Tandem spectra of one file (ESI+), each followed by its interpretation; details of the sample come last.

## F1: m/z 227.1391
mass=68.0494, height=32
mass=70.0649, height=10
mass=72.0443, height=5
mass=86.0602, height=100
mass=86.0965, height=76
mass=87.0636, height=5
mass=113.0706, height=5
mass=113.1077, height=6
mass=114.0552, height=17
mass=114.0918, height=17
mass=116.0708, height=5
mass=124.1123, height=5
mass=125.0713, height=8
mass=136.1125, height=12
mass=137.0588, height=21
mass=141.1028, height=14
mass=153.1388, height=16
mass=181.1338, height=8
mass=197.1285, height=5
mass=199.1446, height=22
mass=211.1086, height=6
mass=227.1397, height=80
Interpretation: Tentative: cyclo(L-Leu-L-4-Hyp) (C11H18N2O3, [M+H]+), CC(C)CC1NC(=O)C2CC(O)CN2C1=O, or a close isomer. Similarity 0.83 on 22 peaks. RT = 305 s.
Fragment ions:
  68.0494 = C4H6N+
  72.0443 = C3H6NO+
  86.0602 = C4H8NO+
  86.0965 = C5H12N+
  114.0552 = C5H8NO2+
  114.0918 = C6H12NO+
  124.1123 = C8H14N+
  136.1125 = C9H14N+ (C2H5NO3 lost)
  153.1388 = C9H17N2+ (C2H2O3 lost)
  181.1338 = C10H17N2O+ (CH2O2 lost)
  199.1446 = C10H19N2O2+ (CO lost)
  227.1397 = C11H19N2O3+ (precursor)

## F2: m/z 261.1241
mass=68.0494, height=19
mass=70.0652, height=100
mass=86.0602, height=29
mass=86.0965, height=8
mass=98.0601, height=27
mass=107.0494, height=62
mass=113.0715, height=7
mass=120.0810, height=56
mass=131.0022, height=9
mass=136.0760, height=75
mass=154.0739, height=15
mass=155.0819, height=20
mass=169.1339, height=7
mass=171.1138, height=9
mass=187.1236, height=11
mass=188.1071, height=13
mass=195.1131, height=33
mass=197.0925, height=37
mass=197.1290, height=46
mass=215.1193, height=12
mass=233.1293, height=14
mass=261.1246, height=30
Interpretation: [M+H]+ of C14H16N2O3: cyclo(tyrosyl-prolyl), O=C1NC(Cc2ccc(O)cc2)C(=O)N2CCCC12, or an isomer much like it. RT = 327 s.
Fragment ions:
  68.0494 = C4H6N+
  70.0652 = C4H8N+
  86.0602 = C4H8NO+
  86.0965 = C5H12N+
  98.0601 = C5H8NO+
  107.0494 = C7H7O+
  113.0715 = C5H9N2O+
  120.0810 = C8H10N+
  136.0760 = C8H10NO+
  154.0739 = C7H10N2O2+•
  155.0819 = C7H11N2O2+
  187.1236 = C12H15N2+ (C2H2O3 lost)
  188.1071 = C12H14NO+ (C2H3NO2 lost)
  195.1131 = C10H15N2O2+ (C4H2O lost)
  197.0925 = C9H13N2O3+ (C5H4 lost)
  215.1193 = C13H15N2O+ (CH2O2 lost)
  233.1293 = C13H17N2O2+ (CO lost)
  261.1246 = C14H17N2O3+ (precursor)
Chance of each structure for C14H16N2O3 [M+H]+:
  cyclo(tyrosyl-prolyl), O=C1NC(Cc2ccc(O)cc2)C(=O)N2CCCC12 0.44
  other 0.56

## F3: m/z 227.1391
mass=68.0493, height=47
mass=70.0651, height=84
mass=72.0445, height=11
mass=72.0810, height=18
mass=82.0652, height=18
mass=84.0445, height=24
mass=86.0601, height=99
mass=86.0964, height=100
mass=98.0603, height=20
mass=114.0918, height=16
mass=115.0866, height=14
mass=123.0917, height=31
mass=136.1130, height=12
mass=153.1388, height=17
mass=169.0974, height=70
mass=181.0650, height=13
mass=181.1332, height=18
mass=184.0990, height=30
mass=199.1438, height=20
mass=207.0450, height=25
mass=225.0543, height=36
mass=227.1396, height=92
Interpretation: Ion C11H19N2O3+, likely [M+H]+ of C11H18N2O3; structure open. Likely class: Carboxylic acids and derivatives. RT = 268 s.
Fragment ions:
  68.0493 = C4H6N+
  70.0651 = C4H8N+
  72.0445 = C3H6NO+
  72.0810 = C4H10N+
  82.0652 = C5H8N+
  84.0445 = C4H6NO+
  86.0601 = C4H8NO+
  86.0964 = C5H12N+
  98.0603 = C5H8NO+
  114.0918 = C6H12NO+
  115.0866 = C5H11N2O+
  123.0917 = C7H11N2+
  136.1130 = C9H14N+ (C2H5NO3 lost)
  153.1388 = C9H17N2+ (C2H2O3 lost)
  169.0974 = C8H13N2O2+ (C3H6O lost)
  181.1332 = C10H17N2O+ (CH2O2 lost)
  199.1438 = C10H19N2O2+ (CO lost)
  227.1396 = C11H19N2O3+ (precursor)
Chance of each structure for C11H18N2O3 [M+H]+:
  cyclo(L-Leu-L-4-Hyp), CC(C)CC1NC(=O)C2CC(O)CN2C1=O 0.20
  CC(C)CC1NC(=O)C2C(O)CCN2C1=O 0.15
  CCC(C)C1NC(=O)C2C(O)CCN2C1=O 0.12
  CCC(C)C1NC(=O)C2CCC(O)N2C1=O 0.07
  CC(C)CC1N=C(O)C2CCC(O)N2C1=O 0.07
  other 0.39

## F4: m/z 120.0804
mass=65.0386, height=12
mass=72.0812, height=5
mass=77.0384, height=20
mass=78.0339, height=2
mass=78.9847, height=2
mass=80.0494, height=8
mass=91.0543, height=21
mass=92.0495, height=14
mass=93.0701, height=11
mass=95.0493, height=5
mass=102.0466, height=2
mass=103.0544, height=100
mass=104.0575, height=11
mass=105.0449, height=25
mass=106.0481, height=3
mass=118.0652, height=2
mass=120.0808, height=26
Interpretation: Ion formula C8H10N+; adduct and structure open. RT = 267 s.
Fragment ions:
  65.0386 = C5H5+ (C3H5N lost)
  77.0384 = C6H5+ (C2H5N lost)
  80.0494 = C5H6N+ (C3H4 lost)
  91.0543 = C7H7+ (CH3N lost)
  92.0495 = C6H6N+ (C2H4 lost)
  93.0701 = C7H9+ (HCN lost)
  103.0544 = C8H7+ (NH3 lost)
  120.0808 = C8H10N+ (precursor)

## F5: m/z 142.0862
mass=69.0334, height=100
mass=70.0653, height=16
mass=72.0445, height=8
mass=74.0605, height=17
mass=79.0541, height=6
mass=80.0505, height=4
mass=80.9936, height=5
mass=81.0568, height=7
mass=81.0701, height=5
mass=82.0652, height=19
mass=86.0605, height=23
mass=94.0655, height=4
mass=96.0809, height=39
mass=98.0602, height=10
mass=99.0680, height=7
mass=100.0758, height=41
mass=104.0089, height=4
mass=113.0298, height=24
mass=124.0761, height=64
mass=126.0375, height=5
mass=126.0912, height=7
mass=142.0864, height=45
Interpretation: Ion C7H12NO2+, likely [M+H]+ of C7H11NO2; structure open. RT = 291 s.
Fragment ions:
  69.0334 = C4H5O+ (C3H7NO lost)
  70.0653 = C4H8N+ (C3H4O2 lost)
  72.0445 = C3H6NO+ (C4H6O lost)
  74.0605 = C3H8NO+ (C4H4O lost)
  79.0541 = C6H7+ (CH5NO2 lost)
  80.0505 = C5H6N+ (C2H6O2 lost)
  81.0701 = C6H9+ (CH3NO2 lost)
  82.0652 = C5H8N+ (C2H4O2 lost)
  86.0605 = C4H8NO+ (C3H4O lost)
  94.0655 = C6H8N+ (CH4O2 lost)
  96.0809 = C6H10N+ (CH2O2 lost)
  98.0602 = C5H8NO+ (C2H4O lost)
  100.0758 = C5H10NO+ (C2H2O lost)
  124.0761 = C7H10NO+ (H2O lost)
  142.0864 = C7H12NO2+ (precursor)
Chance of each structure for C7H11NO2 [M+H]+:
  1-(2-oxopropyl)pyrrolidin-2-one, CC(=O)CN1CCCC1=O 0.22
  other 0.78

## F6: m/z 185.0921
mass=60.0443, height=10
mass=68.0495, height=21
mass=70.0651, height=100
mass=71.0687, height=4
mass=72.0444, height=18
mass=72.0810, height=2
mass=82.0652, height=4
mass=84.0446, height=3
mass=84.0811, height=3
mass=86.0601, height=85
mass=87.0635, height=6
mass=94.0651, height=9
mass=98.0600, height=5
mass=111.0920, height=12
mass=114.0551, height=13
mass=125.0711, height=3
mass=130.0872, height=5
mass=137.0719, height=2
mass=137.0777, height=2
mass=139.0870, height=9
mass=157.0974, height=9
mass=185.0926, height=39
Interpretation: Ion formula C8H13N2O3+; adduct and structure open. RT = 219 s.
Fragment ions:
  60.0443 = C2H6NO+
  68.0495 = C4H6N+
  70.0651 = C4H8N+
  72.0444 = C3H6NO+
  82.0652 = C5H8N+
  86.0601 = C4H8NO+ (C4H5NO2 lost)
  94.0651 = C6H8N+ (C2H5NO3 lost)
  98.0600 = C5H8NO+ (C3H5NO2 lost)
  111.0920 = C6H11N2+ (C2H2O3 lost)
  114.0551 = C5H8NO2+ (C3H5NO lost)
  130.0872 = C6H12NO2+ (C2HNO lost)
  139.0870 = C7H11N2O+ (CH2O2 lost)
  157.0974 = C7H13N2O2+ (CO lost)
  185.0926 = C8H13N2O3+ (precursor)
Chance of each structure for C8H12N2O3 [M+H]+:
  S,R,R-cyclo(Ala, OHPro), CC1N=C(O)C2CC(O)CN2C1=O 0.23
  O=C1NC(CO)C(=O)N2CCCC12 0.04
  other 0.73

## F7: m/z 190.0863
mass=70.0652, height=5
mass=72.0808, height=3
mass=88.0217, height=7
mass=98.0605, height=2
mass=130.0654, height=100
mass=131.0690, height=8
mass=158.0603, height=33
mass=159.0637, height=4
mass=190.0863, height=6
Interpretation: Ion formula C11H12NO2+; adduct and structure open. RT = 307 s.
Fragment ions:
  70.0652 = C4H8N+
  130.0654 = C9H8N+ (C2H4O2 lost)
  158.0603 = C10H8NO+ (CH4O lost)
  190.0863 = C11H12NO2+ (precursor)

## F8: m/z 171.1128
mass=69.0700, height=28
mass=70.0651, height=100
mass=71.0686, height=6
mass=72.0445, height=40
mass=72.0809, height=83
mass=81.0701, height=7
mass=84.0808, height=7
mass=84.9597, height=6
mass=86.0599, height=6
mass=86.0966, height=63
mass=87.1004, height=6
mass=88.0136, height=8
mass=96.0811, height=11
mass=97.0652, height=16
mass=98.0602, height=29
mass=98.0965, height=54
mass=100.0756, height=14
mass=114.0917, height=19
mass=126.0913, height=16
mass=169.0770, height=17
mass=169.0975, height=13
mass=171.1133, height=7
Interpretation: Ion C8H15N2O2+, likely [M+H]+ of C8H14N2O2; structure open. Likely class: Carboxylic acids and derivatives. RT = 286 s.
Fragment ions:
  69.0700 = C5H9+
  70.0651 = C4H8N+
  72.0445 = C3H6NO+ (C5H9NO lost)
  72.0809 = C4H10N+ (C4H5NO2 lost)
  81.0701 = C6H9+ (C2H6N2O2 lost)
  84.0808 = C5H10N+ (C3H5NO2 lost)
  86.0599 = C4H8NO+ (C4H7NO lost)
  86.0966 = C5H12N+ (C3H3NO2 lost)
  96.0811 = C6H10N+ (C2H5NO2 lost)
  97.0652 = C6H9O+ (C2H6N2O lost)
  98.0602 = C5H8NO+ (C3H7NO lost)
  98.0965 = C6H12N+ (C2H3NO2 lost)
  100.0756 = C5H10NO+ (C3H5NO lost)
  114.0917 = C6H12NO+ (C2H3NO lost)
  126.0913 = C7H12NO+ (CH3NO lost)
  171.1133 = C8H15N2O2+ (precursor)

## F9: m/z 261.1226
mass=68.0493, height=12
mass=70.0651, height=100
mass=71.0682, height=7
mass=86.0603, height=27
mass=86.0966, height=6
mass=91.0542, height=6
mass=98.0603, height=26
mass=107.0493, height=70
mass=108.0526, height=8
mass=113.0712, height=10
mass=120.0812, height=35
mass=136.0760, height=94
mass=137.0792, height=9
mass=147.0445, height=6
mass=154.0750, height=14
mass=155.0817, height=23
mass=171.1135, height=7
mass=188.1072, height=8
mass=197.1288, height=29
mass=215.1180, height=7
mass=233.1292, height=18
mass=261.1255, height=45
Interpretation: [M+H]+ of C14H16N2O3. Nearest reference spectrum cyclo(tyrosyl-prolyl), O=C1C(Cc2ccc(O)cc2)N=C(O)C2CCCN12; the fit is partial, so an isomer is as likely. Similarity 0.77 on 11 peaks. RT = 302 s.
Fragment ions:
  70.0651 = C4H8N+
  98.0603 = C5H8NO+
  107.0493 = C7H7O+
  113.0712 = C5H9N2O+
  136.0760 = C8H10NO+
  147.0445 = C9H7O2+
  154.0750 = C7H10N2O2+•
  155.0817 = C7H11N2O2+
  188.1072 = C12H14NO+ (C2H3NO2 lost)
  233.1292 = C13H17N2O2+ (CO lost)
  261.1255 = C14H17N2O3+ (precursor)

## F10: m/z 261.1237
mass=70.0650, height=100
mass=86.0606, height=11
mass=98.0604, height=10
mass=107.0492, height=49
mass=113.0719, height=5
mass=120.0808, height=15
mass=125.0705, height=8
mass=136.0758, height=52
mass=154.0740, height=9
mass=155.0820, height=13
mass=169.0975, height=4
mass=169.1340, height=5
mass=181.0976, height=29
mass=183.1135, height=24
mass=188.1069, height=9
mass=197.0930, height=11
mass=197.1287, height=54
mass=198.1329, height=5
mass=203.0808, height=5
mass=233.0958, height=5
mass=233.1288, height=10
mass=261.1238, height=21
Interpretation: Ion formula C14H17N2O3+; adduct and structure open. Likely class: Carboxylic acids and derivatives. RT = 268 s.
Fragment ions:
  70.0650 = C4H8N+
  86.0606 = C4H8NO+
  98.0604 = C5H8NO+
  107.0492 = C7H7O+
  113.0719 = C5H9N2O+
  120.0808 = C8H10N+
  125.0705 = C6H9N2O+
  136.0758 = C8H10NO+
  155.0820 = C7H11N2O2+
  169.0975 = C8H13N2O2+ (C6H4O lost)
  181.0976 = C9H13N2O2+ (C5H4O lost)
  188.1069 = C12H14NO+ (C2H3NO2 lost)
  197.0930 = C9H13N2O3+ (C5H4 lost)
  233.1288 = C13H17N2O2+ (CO lost)
  261.1238 = C14H17N2O3+ (precursor)

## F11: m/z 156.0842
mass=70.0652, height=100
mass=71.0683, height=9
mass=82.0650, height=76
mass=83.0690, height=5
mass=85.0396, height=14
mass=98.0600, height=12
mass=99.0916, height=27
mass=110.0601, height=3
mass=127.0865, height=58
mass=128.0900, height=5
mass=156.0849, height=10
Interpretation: Ion formula C8H14NS+; adduct and structure open. RT = 225 s.
Fragment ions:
  70.0652 = C4H8N+ (C4H6S lost)
  82.0650 = C5H8N+ (C3H6S lost)
  156.0849 = C8H14NS+ (precursor)

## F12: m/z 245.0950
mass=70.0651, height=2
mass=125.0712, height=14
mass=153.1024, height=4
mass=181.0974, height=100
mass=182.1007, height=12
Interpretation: Ion C10H17N2O3S+, likely [M+H]+ of C10H16N2O3S; structure open. RT = 249 s.
Fragment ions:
  125.0712 = C6H9N2O+
  181.0974 = C9H13N2O2+ (CH4OS lost)
Chance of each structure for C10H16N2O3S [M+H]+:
  Cyclo(L-Pro-OMet), C[S+]([O-])CCC1NC(=O)C2CCCN2C1=O 0.46
  other 0.54

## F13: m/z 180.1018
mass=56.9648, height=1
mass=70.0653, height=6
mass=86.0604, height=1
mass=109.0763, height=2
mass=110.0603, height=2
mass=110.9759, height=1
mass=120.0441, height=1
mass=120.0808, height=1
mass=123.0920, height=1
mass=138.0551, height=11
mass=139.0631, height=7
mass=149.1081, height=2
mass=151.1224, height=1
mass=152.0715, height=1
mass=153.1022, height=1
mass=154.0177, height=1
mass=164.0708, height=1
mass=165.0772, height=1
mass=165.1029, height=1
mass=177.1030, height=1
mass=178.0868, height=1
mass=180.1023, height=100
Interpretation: Ion C10H14NO2+, likely [M+H]+ of C10H13NO2; structure open. RT = 311 s.
Fragment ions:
  70.0653 = C4H8N+
  86.0604 = C4H8NO+ (C6H6O lost)
  110.0603 = C6H8NO+ (C4H6O lost)
  120.0441 = C7H6NO+ (C3H8O lost)
  120.0808 = C8H10N+ (C2H4O2 lost)
  138.0551 = C7H8NO2+ (C3H6 lost)
  139.0631 = C7H9NO2+•
  152.0715 = C8H10NO2+ (C2H4 lost)
  164.0708 = C9H10NO2+ (CH4 lost)
  180.1023 = C10H14NO2+ (precursor)

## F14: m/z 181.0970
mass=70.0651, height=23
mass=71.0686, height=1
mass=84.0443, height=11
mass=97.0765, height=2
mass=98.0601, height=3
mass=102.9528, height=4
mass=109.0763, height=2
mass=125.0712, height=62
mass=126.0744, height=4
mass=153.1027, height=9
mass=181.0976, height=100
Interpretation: Ion formula C9H13N2O2+; adduct and structure open. RT = 247 s.
Fragment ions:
  70.0651 = C4H8N+
  84.0443 = C4H6NO+ (C5H7NO lost)
  98.0601 = C5H8NO+ (C4H5NO lost)
  125.0712 = C6H9N2O+ (C3H4O lost)
  153.1027 = C8H13N2O+ (CO lost)
  181.0976 = C9H13N2O2+ (precursor)

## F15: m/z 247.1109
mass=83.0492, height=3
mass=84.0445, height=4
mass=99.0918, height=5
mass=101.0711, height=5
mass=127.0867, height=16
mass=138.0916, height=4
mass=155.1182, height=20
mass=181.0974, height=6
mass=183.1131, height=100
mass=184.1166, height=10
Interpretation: Ion C10H19N2O3S+, likely [M+H]+ of C10H18N2O3S; structure open. Likely class: Carboxylic acids and derivatives. RT = 263 s.
Fragment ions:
  99.0918 = C5H11N2+
  101.0711 = C4H9N2O+
  127.0867 = C6H11N2O+
  138.0916 = C8H12NO+
  155.1182 = C8H15N2O+ (C2H4O2S lost)
  181.0974 = C9H13N2O2+ (CH6OS lost)
  183.1131 = C9H15N2O2+ (CH4OS lost)

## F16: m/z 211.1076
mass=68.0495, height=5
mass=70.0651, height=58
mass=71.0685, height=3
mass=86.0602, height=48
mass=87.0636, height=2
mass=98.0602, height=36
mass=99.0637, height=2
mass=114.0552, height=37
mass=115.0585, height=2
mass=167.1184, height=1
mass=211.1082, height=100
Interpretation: Ion C10H15N2O3+, likely [M+H]+ of C10H14N2O3; structure open. RT = 246 s.
Fragment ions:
  68.0495 = C4H6N+
  70.0651 = C4H8N+
  86.0602 = C4H8NO+
  98.0602 = C5H8NO+
  114.0552 = C5H8NO2+ (C5H7NO lost)
  211.1082 = C10H15N2O3+ (precursor)
Chance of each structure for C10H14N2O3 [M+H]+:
  Cyclic-Pro-hyp, O=C1C2CC(O)CN2C(=O)C2CCCN12 0.43
  other 0.57

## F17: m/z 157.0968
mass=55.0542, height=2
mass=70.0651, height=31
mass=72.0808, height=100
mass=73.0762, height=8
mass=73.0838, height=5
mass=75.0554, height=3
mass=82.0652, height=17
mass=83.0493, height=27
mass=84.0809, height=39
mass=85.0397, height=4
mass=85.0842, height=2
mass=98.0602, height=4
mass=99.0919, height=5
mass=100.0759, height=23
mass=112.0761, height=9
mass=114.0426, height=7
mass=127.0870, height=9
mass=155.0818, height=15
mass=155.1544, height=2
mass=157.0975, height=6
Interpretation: Ion C7H13N2O2+, likely [M+H]+ of C7H12N2O2; structure open. RT = 249 s.
Fragment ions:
  70.0651 = C4H8N+ (C3H5NO2 lost)
  72.0808 = C4H10N+ (C3H3NO2 lost)
  73.0762 = C3H9N2+ (C4H4O2 lost)
  82.0652 = C5H8N+ (C2H5NO2 lost)
  83.0493 = C5H7O+ (C2H6N2O lost)
  84.0809 = C5H10N+ (C2H3NO2 lost)
  98.0602 = C5H8NO+ (C2H5NO lost)
  99.0919 = C5H11N2+ (C2H2O2 lost)
  100.0759 = C5H10NO+ (C2H3NO lost)
  112.0761 = C6H10NO+ (CH3NO lost)
  127.0870 = C6H11N2O+ (CH2O lost)
  157.0975 = C7H13N2O2+ (precursor)
Chance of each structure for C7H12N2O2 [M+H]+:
  CC(C)C1NC(=O)CNC1=O 0.10
  other 0.90

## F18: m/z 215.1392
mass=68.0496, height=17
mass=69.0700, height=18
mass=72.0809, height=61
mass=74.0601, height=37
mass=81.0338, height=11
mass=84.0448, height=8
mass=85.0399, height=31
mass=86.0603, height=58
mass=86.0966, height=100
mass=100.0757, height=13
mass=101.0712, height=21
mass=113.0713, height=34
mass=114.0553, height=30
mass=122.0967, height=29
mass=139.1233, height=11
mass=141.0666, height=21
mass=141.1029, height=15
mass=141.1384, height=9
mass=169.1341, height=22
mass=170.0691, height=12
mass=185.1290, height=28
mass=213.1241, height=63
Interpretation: Ion C10H19N2O3+, likely [M+H]+ of C10H18N2O3; structure open. RT = 306 s.
Fragment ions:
  68.0496 = C4H6N+
  69.0700 = C5H9+
  72.0809 = C4H10N+
  74.0601 = C3H8NO+
  81.0338 = C5H5O+
  84.0448 = C4H6NO+
  85.0399 = C3H5N2O+
  86.0603 = C4H8NO+
  86.0966 = C5H12N+
  100.0757 = C5H10NO+
  101.0712 = C4H9N2O+
  113.0713 = C5H9N2O+
  114.0553 = C5H8NO2+
  122.0967 = C8H12N+ (C2H7NO3 lost)
  139.1233 = C8H15N2+ (C2H4O3 lost)
  141.0666 = C6H9N2O2+ (C4H10O lost)
  141.1029 = C7H13N2O+ (C3H6O2 lost)
  141.1384 = C8H17N2+ (C2H2O3 lost)
  169.1341 = C9H17N2O+ (CH2O2 lost)
  185.1290 = C9H17N2O2+ (CH2O lost)
Chance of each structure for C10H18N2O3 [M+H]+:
  CC(C)CC1NC(=O)C(C(C)O)NC1=O 0.22
  3-butan-2-yl-6-(1-hydroxyethyl)piperazine-2,5-dione, CCC(C)C1NC(=O)C(C(C)O)NC1=O (in silico) 0.14
  CC(C)CC1NC(C(C)C(=O)O)NC1=O 0.07
  other 0.57

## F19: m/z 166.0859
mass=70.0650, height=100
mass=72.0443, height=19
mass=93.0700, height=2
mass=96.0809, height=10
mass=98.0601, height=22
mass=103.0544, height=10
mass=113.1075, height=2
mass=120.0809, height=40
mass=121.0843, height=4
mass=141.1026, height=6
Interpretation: Ion formula C9H12NO2+; adduct and structure open. RT = 265 s.
Fragment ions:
  70.0650 = C4H8N+ (C5H4O2 lost)
  72.0443 = C3H6NO+ (C6H6O lost)
  96.0809 = C6H10N+ (C3H2O2 lost)
  98.0601 = C5H8NO+ (C4H4O lost)
  103.0544 = C8H7+ (CH5NO2 lost)
  120.0809 = C8H10N+ (CH2O2 lost)

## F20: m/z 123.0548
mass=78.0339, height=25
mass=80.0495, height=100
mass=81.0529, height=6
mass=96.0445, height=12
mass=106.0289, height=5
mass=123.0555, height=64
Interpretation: Nicotinamide, NC(=O)c1cccnc1; C6H6N2O, [M+H]+. No standard was run. RT = 220 s.
Fragment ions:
  78.0339 = C5H4N+ (CH3NO lost)
  80.0495 = C5H6N+ (HNCO lost)
  96.0445 = C5H6NO+ (HCN lost)
  106.0289 = C6H4NO+ (NH3 lost)
  123.0555 = C6H7N2O+ (precursor)
Chance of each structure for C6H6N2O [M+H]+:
  Nicotinamide, NC(=O)c1cccnc1 0.91
  other 0.09

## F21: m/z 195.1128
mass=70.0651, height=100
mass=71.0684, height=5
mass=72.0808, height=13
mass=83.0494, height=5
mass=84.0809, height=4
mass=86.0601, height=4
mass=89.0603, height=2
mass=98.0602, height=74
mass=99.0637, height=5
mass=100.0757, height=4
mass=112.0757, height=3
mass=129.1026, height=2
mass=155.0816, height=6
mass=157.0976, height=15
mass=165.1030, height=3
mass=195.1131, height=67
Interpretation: Ion formula C10H15N2O2+; adduct and structure open. RT = 254 s.
Fragment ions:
  70.0651 = C4H8N+
  72.0808 = C4H10N+
  83.0494 = C5H7O+
  98.0602 = C5H8NO+ (C5H7NO lost)
  100.0757 = C5H10NO+ (C5H5NO lost)
  155.0816 = C7H11N2O2+ (C3H4 lost)
  157.0976 = C7H13N2O2+ (C3H2 lost)
  195.1131 = C10H15N2O2+ (precursor)

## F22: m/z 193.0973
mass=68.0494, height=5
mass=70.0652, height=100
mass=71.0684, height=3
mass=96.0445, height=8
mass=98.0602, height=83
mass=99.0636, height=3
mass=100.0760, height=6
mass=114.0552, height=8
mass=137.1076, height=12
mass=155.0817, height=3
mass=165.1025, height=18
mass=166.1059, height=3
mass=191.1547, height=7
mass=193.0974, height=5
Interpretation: Ion formula C10H13N2O2+; adduct and structure open. Likely class: Carboxylic acids and derivatives. RT = 286 s.
Fragment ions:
  68.0494 = C4H6N+
  70.0652 = C4H8N+
  96.0445 = C5H6NO+ (C5H7NO lost)
  98.0602 = C5H8NO+ (C5H5NO lost)
  100.0760 = C5H10NO+ (C5H3NO lost)
  114.0552 = C5H8NO2+ (C5H5N lost)
  137.1076 = C8H13N2+ (C2O2 lost)
  165.1025 = C9H13N2O+ (CO lost)
  193.0974 = C10H13N2O2+ (precursor)
Chance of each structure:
  Cyclic-Pro-hyp, O=C1C2CC(O)CN2C(=O)C2CCCN12 as [M+H-H2O]+ 0.11
  O=C1C2CCCN2C(=O)C2C=CCN12 as [M+H]+ (in silico) 0.10
  other 0.79

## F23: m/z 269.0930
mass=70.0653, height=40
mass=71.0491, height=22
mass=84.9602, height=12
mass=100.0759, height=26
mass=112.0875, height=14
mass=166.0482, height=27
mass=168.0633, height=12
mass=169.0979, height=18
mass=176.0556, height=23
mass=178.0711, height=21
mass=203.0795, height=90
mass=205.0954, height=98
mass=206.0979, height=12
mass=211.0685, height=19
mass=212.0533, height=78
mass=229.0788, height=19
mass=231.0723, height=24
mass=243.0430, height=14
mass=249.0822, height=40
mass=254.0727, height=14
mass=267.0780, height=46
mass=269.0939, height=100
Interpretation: Ion C10H18N2NaO3S+, likely [M+Na]+ of C10H18N2O3S; structure open. Another ion of the same compound would help confirm this. RT = 260 s.
Fragment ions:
  70.0653 = C4H8N+
  71.0491 = C4H7O+
  100.0759 = C5H10NO+
  166.0482 = C6H9NNaO3+
  168.0633 = C6H11NNaO3+
  169.0979 = C8H13N2O2+ (C2H5NaOS lost)
  205.0954 = C9H14N2NaO2+ (CH4OS lost)
  269.0939 = C10H18N2NaO3S+ (precursor)

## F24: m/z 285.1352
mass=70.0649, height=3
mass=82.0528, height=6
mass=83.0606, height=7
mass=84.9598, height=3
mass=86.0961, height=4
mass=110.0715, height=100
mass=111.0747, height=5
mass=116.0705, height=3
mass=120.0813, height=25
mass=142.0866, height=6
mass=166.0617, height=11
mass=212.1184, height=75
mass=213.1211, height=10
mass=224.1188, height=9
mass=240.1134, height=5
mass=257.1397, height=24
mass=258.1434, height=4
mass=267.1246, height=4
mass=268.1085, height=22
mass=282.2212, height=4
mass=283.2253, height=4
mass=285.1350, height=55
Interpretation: Ion formula C15H17N4O2+; adduct and structure open. RT = 290 s.
Fragment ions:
  83.0606 = C4H7N2+
  110.0715 = C5H8N3+
  120.0813 = C8H10N+
  142.0866 = C7H12NO2+
  166.0617 = C7H8N3O2+
  212.1184 = C13H14N3+ (C2H3NO2 lost)
  224.1188 = C14H14N3+ (CH3NO2 lost)
  240.1134 = C14H14N3O+ (CH3NO lost)
  257.1397 = C14H17N4O+ (CO lost)
  267.1246 = C15H15N4O+ (H2O lost)
  268.1085 = C15H14N3O2+ (NH3 lost)
  285.1350 = C15H17N4O2+ (precursor)
Chance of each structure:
  CYCLO(-HIS-PHE), O=C1NC(Cc2cnc[nH]2)C(=O)NC1Cc1ccccc1 as [M+H]+ 0.49
  Phe-his, NC(Cc1ccccc1)C(=O)NC(Cc1cnc[nH]1)C(=O)O as [M+H-H2O]+ 0.14
  other 0.37

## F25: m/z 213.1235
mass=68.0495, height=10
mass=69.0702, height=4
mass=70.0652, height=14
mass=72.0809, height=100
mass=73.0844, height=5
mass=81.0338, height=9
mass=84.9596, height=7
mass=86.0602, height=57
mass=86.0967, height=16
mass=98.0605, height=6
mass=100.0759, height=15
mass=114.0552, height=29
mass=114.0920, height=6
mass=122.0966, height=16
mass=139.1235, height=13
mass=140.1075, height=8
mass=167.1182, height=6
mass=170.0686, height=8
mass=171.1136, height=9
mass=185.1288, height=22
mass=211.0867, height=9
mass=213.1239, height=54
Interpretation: Ion C10H17N2O3+, likely [M+H]+ of C10H16N2O3; structure open. RT = 297 s.
Fragment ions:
  68.0495 = C4H6N+
  70.0652 = C4H8N+
  72.0809 = C4H10N+
  81.0338 = C5H5O+
  86.0602 = C4H8NO+
  86.0967 = C5H12N+
  98.0605 = C5H8NO+
  100.0759 = C5H10NO+
  114.0552 = C5H8NO2+ (C5H9NO lost)
  114.0920 = C6H12NO+ (C4H5NO2 lost)
  122.0966 = C8H12N+ (C2H5NO3 lost)
  139.1235 = C8H15N2+ (C2H2O3 lost)
  140.1075 = C8H14NO+ (C2H3NO2 lost)
  167.1182 = C9H15N2O+ (CH2O2 lost)
  171.1136 = C8H15N2O2+ (C2H2O lost)
  185.1288 = C9H17N2O2+ (CO lost)
  213.1239 = C10H17N2O3+ (precursor)
Chance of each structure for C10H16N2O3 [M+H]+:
  CC(C)C1NC(=O)C2CC(O)CN2C1=O 0.21
  CC(C)C1NC(=O)C2C(O)CCN2C1=O 0.08
  1-(2-oxopropyl)-3-propan-2-ylpiperazine-2,5-dione, CC(=O)CN1CC(=O)NC(C(C)C)C1=O 0.03
  other 0.68

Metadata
Instrument: maXis
Preparation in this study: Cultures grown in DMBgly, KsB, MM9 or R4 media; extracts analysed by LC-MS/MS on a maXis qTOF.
Run type: medium control
Medium: KsB
Title: Dataset Creation from GNPS Molcular Networking - Pseudomonas, streptomycetes, and Nocardia spp.
Tags: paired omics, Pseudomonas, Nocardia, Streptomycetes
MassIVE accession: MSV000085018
